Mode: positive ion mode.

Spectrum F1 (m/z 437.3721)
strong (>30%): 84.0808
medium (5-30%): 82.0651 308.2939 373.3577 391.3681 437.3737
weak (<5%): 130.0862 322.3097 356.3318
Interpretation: Likely formula C26H48N2O3 ([M+H]+, ion C26H49N2O3+). Likely class: Carboxylic acids and derivatives. Observed at 404 s.
Peaks: 82.0651 C5H8N+; 84.0808 C5H10N+; 130.0862 C6H12NO2+; 308.2939 C20H38NO+; 373.3577 C25H45N2+; 391.3681 C25H47N2O+; 437.3737 C26H49N2O3+ precursor

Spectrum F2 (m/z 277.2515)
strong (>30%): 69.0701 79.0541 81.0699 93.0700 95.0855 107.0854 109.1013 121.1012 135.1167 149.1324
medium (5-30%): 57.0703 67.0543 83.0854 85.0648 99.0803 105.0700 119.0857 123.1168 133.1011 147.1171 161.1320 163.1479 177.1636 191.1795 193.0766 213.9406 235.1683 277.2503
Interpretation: The ion is C19H33O+. Observed at 406 s.
Chance of each structure: CCCCCC(O)C=CC=CCCCCCCCC(C)=O as [M+H-H2O]+ (in silico) 12%; 5alpha-Androstan-3beta-ol, CC12CCCC1C1CCC3CC(O)CCC3(C)C1CC2 as [M+H]+ 3%; other 85%
Peaks: 57.0703 C4H9+; 67.0543 C5H7+; 69.0701 C5H9+; 79.0541 C6H7+; 81.0699 C6H9+; 83.0854 C6H11+; 85.0648 C5H9O+; 93.0700 C7H9+; 95.0855 C7H11+; 99.0803 C6H11O+; 105.0700 C8H9+; 107.0854 C8H11+; 109.1013 C8H13+; 119.0857 C9H11+; 121.1012 C9H13+; 123.1168 C9H15+; 133.1011 C10H13+; 135.1167 C10H15+; 147.1171 C11H15+; 149.1324 C11H17+; 161.1320 C12H17+; 163.1479 C12H19+; 177.1636 C13H21+; 191.1795 C14H23+; 277.2503 C19H33O+ precursor

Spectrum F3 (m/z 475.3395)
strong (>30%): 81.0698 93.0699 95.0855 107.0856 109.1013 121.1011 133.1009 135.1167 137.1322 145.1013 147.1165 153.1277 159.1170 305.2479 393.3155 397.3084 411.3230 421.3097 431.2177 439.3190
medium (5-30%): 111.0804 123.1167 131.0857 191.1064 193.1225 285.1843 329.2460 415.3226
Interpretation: The ion is C29H47O5+. Observed at 408 s.
Peaks: 81.0698 C6H9+; 93.0699 C7H9+; 95.0855 C7H11+; 107.0856 C8H11+; 109.1013 C8H13+; 111.0804 C7H11O+; 121.1011 C9H13+; 123.1167 C9H15+; 131.0857 C10H11+; 133.1009 C10H13+; 135.1167 C10H15+; 137.1322 C10H17+; 145.1013 C11H13+; 147.1165 C11H15+; 153.1277 C10H17O+; 159.1170 C12H15+; 191.1064 C12H15O2+; 193.1225 C12H17O2+; 285.1843 C19H25O2+; 305.2479 C20H33O2+; 329.2460 C22H33O2+; 393.3155 C28H41O+; 397.3084 C27H41O2+; 421.3097 C29H41O2+; 439.3190 C29H43O3+

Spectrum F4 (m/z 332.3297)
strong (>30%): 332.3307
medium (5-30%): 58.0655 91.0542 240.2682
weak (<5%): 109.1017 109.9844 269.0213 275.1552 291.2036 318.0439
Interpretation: The ion is C23H42N+. Likely class: Benzene and substituted derivatives. Observed at 409 s.
Peaks: 58.0655 C3H8N+; 91.0542 C7H7+; 109.1017 C8H13+; 240.2682 C16H34N+; 332.3307 C23H42N+ precursor

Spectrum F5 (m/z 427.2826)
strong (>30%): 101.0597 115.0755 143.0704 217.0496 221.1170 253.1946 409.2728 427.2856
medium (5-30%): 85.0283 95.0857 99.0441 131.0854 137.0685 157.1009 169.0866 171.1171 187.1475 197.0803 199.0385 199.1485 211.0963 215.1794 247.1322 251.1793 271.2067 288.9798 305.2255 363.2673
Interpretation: Best ion formula, uncertain: C27H39O4+. Observed at 413 s.
Peaks: 85.0283 C4H5O2+; 95.0857 C7H11+; 99.0441 C5H7O2+; 101.0597 C5H9O2+; 115.0755 C6H11O2+; 131.0854 C10H11+; 143.0704 C7H11O3+; 157.1009 C12H13+; 169.0866 C9H13O3+; 171.1171 C13H15+; 187.1475 C14H19+; 197.0803 C10H13O4+; 199.0385 C12H7O3+; 199.1485 C15H19+; 211.0963 C11H15O4+; 215.1794 C16H23+; 217.0496 C12H9O4+; 221.1170 C13H17O3+; 247.1322 C15H19O3+; 251.1793 C19H23+; 253.1946 C19H25+; 271.2067 C19H27O+; 305.2255 C23H29+; 363.2673 C26H35O+; 409.2728 C27H37O3+; 427.2856 C27H39O4+ precursor

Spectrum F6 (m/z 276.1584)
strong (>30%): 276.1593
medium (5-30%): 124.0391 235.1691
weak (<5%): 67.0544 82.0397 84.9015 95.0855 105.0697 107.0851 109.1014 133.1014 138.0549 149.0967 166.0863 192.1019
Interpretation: The ion is C16H22NO3+. Observed at 416 s.
Peaks: 67.0544 C5H7+; 95.0855 C7H11+; 105.0697 C8H9+; 107.0851 C8H11+; 109.1014 C8H13+; 124.0391 C6H6NO2+; 133.1014 C10H13+; 138.0549 C7H8NO2+; 149.0967 C10H13O+; 166.0863 C9H12NO2+; 192.1019 C11H14NO2+; 276.1593 C16H22NO3+ precursor

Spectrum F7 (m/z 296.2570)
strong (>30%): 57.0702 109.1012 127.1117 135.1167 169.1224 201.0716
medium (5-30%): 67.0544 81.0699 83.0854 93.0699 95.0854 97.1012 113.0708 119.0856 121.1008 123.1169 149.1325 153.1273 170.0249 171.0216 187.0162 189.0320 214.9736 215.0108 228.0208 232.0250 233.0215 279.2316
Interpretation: The ion is C18H34NO2+. Observed at 417 s.
Peaks: 57.0702 C4H9+; 67.0544 C5H7+; 81.0699 C6H9+; 83.0854 C6H11+; 93.0699 C7H9+; 95.0854 C7H11+; 97.1012 C7H13+; 109.1012 C8H13+; 119.0856 C9H11+; 121.1008 C9H13+; 123.1169 C9H15+; 127.1117 C8H15O+; 135.1167 C10H15+; 149.1325 C11H17+; 153.1273 C10H17O+; 169.1224 C10H17O2+; 279.2316 C18H31O2+

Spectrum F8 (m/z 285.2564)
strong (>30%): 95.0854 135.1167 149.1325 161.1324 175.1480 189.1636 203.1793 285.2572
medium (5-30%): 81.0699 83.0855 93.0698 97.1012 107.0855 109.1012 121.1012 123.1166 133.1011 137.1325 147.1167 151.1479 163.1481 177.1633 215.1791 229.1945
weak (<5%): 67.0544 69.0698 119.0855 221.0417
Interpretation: The ion is C21H33+. Observed at 418 s.
Chance of each structure: pregnanediol, CC(O)C1CCC2C3CCC4CC(O)CCC4(C)C3CCC12C as [M+H-2H2O]+ 30%; C=C1CCC(=CC=C2CCCC3(C)C(C)CCC23)CC1C as [M+H]+ 6%; bolasterone m, CC1CC2CC(O)CCC2(C)C2CCC3(C)C(CCC3(C)O)C12 as [M+H-2H2O]+ 3%; other 61%
Peaks: 67.0544 C5H7+; 69.0698 C5H9+; 81.0699 C6H9+; 83.0855 C6H11+; 93.0698 C7H9+; 95.0854 C7H11+; 97.1012 C7H13+; 107.0855 C8H11+; 109.1012 C8H13+; 119.0855 C9H11+; 121.1012 C9H13+; 123.1166 C9H15+; 133.1011 C10H13+; 135.1167 C10H15+; 137.1325 C10H17+; 147.1167 C11H15+; 149.1325 C11H17+; 151.1479 C11H19+; 161.1324 C12H17+; 163.1481 C12H19+; 175.1480 C13H19+; 177.1633 C13H21+; 189.1636 C14H21+; 203.1793 C15H23+; 215.1791 C16H23+; 229.1945 C17H25+; 285.2572 C21H33+ precursor

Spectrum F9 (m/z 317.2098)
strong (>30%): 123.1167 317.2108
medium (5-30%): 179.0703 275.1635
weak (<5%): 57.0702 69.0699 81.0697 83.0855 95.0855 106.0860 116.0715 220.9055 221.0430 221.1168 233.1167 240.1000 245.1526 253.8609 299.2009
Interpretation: The ion is C20H29O3+. Observed at 421 s.
Peaks: 57.0702 C4H9+; 83.0855 C6H11+; 123.1167 C9H15+; 179.0703 C10H11O3+; 275.1635 C17H23O3+; 317.2108 C20H29O3+ precursor

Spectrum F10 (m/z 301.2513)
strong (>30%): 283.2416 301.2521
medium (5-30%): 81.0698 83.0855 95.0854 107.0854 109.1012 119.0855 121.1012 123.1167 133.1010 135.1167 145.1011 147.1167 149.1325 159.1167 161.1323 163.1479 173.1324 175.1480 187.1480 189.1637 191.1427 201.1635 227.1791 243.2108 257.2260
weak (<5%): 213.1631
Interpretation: The ion is C21H33O+. Likely class: Steroids and steroid derivatives. Observed at 427 s.
Peaks: 81.0698 C6H9+; 83.0855 C6H11+; 95.0854 C7H11+; 107.0854 C8H11+; 109.1012 C8H13+; 119.0855 C9H11+; 121.1012 C9H13+; 123.1167 C9H15+; 133.1010 C10H13+; 135.1167 C10H15+; 145.1011 C11H13+; 147.1167 C11H15+; 149.1325 C11H17+; 159.1167 C12H15+; 161.1323 C12H17+; 163.1479 C12H19+; 173.1324 C13H17+; 175.1480 C13H19+; 187.1480 C14H19+; 189.1637 C14H21+; 191.1427 C13H19O+; 201.1635 C15H21+; 213.1631 C16H21+; 227.1791 C17H23+; 243.2108 C18H27+; 257.2260 C19H29+; 283.2416 C21H31+; 301.2521 C21H33O+ precursor

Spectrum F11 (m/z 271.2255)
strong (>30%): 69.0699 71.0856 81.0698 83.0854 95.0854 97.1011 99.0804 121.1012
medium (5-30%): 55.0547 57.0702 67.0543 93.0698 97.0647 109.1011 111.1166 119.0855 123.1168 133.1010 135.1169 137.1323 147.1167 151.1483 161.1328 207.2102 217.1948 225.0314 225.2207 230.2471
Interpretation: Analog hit: FA 18:2;O | [M+H]+ | delta -26.0157 | -C2H2. Likely C16H30O3, observed as [M+H]+. Treat the relationship as a lead only. Observed at 430 s.
Peaks: 55.0547 C4H7+; 57.0702 C4H9+; 67.0543 C5H7+; 69.0699 C5H9+; 71.0856 C5H11+; 81.0698 C6H9+; 83.0854 C6H11+; 93.0698 C7H9+; 95.0854 C7H11+; 97.0647 C6H9O+; 97.1011 C7H13+; 99.0804 C6H11O+; 109.1011 C8H13+; 111.1166 C8H15+; 119.0855 C9H11+; 121.1012 C9H13+; 123.1168 C9H15+; 133.1010 C10H13+; 135.1169 C10H15+; 137.1323 C10H17+; 147.1167 C11H15+; 207.2102 C15H27+; 217.1948 C16H25+

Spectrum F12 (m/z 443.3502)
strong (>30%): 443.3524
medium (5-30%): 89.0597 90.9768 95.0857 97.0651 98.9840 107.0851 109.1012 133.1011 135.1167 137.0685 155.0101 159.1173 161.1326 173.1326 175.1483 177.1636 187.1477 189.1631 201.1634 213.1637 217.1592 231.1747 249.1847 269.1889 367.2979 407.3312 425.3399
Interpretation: The ion is C29H47O3+. Observed at 434 s.
Peaks: 95.0857 C7H11+; 97.0651 C6H9O+; 107.0851 C8H11+; 109.1012 C8H13+; 133.1011 C10H13+; 135.1167 C10H15+; 159.1173 C12H15+; 161.1326 C12H17+; 173.1326 C13H17+; 175.1483 C13H19+; 177.1636 C13H21+; 187.1477 C14H19+; 189.1631 C14H21+; 201.1634 C15H21+; 213.1637 C16H21+; 217.1592 C15H21O+; 231.1747 C16H23O+; 249.1847 C16H25O2+; 269.1889 C19H25O+; 367.2979 C26H39O+; 407.3312 C29H43O+; 425.3399 C29H45O2+; 443.3524 C29H47O3+ precursor

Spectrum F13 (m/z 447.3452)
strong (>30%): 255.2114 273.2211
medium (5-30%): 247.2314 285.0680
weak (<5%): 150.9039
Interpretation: The ion is C28H47O4+. Observed at 442 s.
Peaks: 255.2114 C19H27+; 273.2211 C19H29O+

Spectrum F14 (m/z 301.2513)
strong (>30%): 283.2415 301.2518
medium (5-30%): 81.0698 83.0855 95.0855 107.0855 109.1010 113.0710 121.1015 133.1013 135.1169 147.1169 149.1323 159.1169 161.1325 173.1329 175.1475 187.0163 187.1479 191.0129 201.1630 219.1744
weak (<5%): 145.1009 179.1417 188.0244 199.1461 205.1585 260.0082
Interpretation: The ion is C21H33O+. Likely class: Steroids and steroid derivatives. Observed at 460 s.
Chance of each structure: CC(=O)C1CCC2C3CC=C4CCCCC4(C)C3CCC12C as [M+H]+ 7%; 3alpha-hydroxy-5alpha-pregnan-20-one, CC(=O)C1CCC2C3CCC4CC(O)CCC4(C)C3CCC12C as [M+H-H2O]+ 5%; other 88%
Peaks: 81.0698 C6H9+; 83.0855 C6H11+; 95.0855 C7H11+; 107.0855 C8H11+; 109.1010 C8H13+; 121.1015 C9H13+; 133.1013 C10H13+; 135.1169 C10H15+; 145.1009 C11H13+; 147.1169 C11H15+; 149.1323 C11H17+; 159.1169 C12H15+; 161.1325 C12H17+; 173.1329 C13H17+; 175.1475 C13H19+; 187.1479 C14H19+; 201.1630 C15H21+; 205.1585 C14H21O+; 219.1744 C15H23O+; 283.2415 C21H31+; 301.2518 C21H33O+ precursor

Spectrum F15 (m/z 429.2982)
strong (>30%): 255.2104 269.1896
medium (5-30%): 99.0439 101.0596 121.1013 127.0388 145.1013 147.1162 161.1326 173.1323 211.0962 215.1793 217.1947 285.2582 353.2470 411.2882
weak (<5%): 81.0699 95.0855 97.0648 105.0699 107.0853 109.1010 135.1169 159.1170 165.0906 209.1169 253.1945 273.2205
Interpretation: The ion is C27H41O4+. Possibly formed in the source. Observed at 464 s.
Peaks: 81.0699 C6H9+; 95.0855 C7H11+; 97.0648 C6H9O+; 99.0439 C5H7O2+; 101.0596 C5H9O2+; 109.1010 C8H13+; 121.1013 C9H13+; 127.0388 C6H7O3+; 135.1169 C10H15+; 145.1013 C11H13+; 147.1162 C11H15+; 161.1326 C12H17+; 165.0906 C10H13O2+; 173.1323 C13H17+; 209.1169 C12H17O3+; 211.0962 C11H15O4+; 215.1793 C16H23+; 217.1947 C16H25+; 253.1945 C19H25+; 255.2104 C19H27+; 269.1896 C19H25O+; 273.2205 C19H29O+; 285.2582 C21H33+; 353.2470 C24H33O2+; 411.2882 C27H39O3+

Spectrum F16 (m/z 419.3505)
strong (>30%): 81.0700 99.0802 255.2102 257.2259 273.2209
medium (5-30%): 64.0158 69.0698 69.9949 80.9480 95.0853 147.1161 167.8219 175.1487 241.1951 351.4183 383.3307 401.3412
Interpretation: The ion is C27H47O3+. Likely class: Steroids and steroid derivatives. Observed at 466 s.
Peaks: 69.0698 C5H9+; 81.0700 C6H9+; 95.0853 C7H11+; 99.0802 C6H11O+; 147.1161 C11H15+; 175.1487 C13H19+; 257.2259 C19H29+; 273.2209 C19H29O+; 383.3307 C27H43O+; 401.3412 C27H45O2+

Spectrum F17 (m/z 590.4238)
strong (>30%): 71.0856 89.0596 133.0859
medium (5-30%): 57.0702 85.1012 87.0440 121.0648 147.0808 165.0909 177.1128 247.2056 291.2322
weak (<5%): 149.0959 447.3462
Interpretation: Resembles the [M+NH4]+ spectrum of Nonoxynol-9 (CCCCCCCCCc1ccc(OCCOCCOCCOCCOCCOCCOCCOCCOCCO)cc1, m/z 634.4525); the precursor differs by -C2H4O. Likely C31H56O9, observed as [M+NH4]+. Treat the relationship as a lead only. Observed at 467 s.
Peaks: 57.0702 C4H9+; 71.0856 C5H11+; 85.1012 C6H13+; 87.0440 C4H7O2+; 121.0648 C8H9O+; 147.0808 C10H11O+; 149.0959 C10H13O+; 165.0909 C10H13O2+; 247.2056 C17H27O+; 291.2322 C19H31O2+

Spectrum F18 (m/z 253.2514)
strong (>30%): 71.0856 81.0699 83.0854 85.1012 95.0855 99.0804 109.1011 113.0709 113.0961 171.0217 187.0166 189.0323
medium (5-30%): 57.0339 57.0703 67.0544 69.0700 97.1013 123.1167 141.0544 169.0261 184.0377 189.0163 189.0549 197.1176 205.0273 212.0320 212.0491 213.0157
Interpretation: The ion is C17H33O+. Observed at 469 s.
Peaks: 57.0339 C3H5O+; 57.0703 C4H9+; 67.0544 C5H7+; 69.0700 C5H9+; 71.0856 C5H11+; 81.0699 C6H9+; 83.0854 C6H11+; 85.1012 C6H13+; 95.0855 C7H11+; 97.1013 C7H13+; 99.0804 C6H11O+; 109.1011 C8H13+; 113.0961 C7H13O+; 123.1167 C9H15+

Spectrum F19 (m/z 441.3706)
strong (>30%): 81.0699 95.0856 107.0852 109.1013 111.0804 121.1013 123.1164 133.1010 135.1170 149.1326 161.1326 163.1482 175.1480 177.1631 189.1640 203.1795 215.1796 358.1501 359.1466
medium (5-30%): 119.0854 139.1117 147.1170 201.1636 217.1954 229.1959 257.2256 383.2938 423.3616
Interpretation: The ion is C30H49O2+. Observed at 480 s.
Peaks: 81.0699 C6H9+; 95.0856 C7H11+; 107.0852 C8H11+; 109.1013 C8H13+; 111.0804 C7H11O+; 119.0854 C9H11+; 121.1013 C9H13+; 123.1164 C9H15+; 133.1010 C10H13+; 135.1170 C10H15+; 139.1117 C9H15O+; 147.1170 C11H15+; 149.1326 C11H17+; 161.1326 C12H17+; 163.1482 C12H19+; 175.1480 C13H19+; 177.1631 C13H21+; 189.1640 C14H21+; 201.1636 C15H21+; 203.1795 C15H23+; 215.1796 C16H23+; 217.1954 C16H25+; 229.1959 C17H25+; 257.2256 C19H29+; 383.2938 C26H39O2+; 423.3616 C30H47O+

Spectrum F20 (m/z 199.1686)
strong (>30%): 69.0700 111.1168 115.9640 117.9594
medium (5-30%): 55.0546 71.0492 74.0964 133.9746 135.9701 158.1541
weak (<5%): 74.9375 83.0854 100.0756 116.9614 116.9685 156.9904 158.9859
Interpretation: The ion is C12H23O2+. Observed at 487 s.
Peaks: 55.0546 C4H7+; 69.0700 C5H9+; 71.0492 C4H7O+; 83.0854 C6H11+; 111.1168 C8H15+

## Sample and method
Organism or sample type: Equus quagga boehmi
MS platform: Q Exactive
Preparation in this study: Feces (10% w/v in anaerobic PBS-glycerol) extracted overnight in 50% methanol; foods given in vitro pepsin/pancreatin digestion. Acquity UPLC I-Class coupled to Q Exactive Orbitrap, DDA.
Method: LC-MS/MS, Q Exactive, DDA
Material: feces
Extract: 50% methanol
Dataset: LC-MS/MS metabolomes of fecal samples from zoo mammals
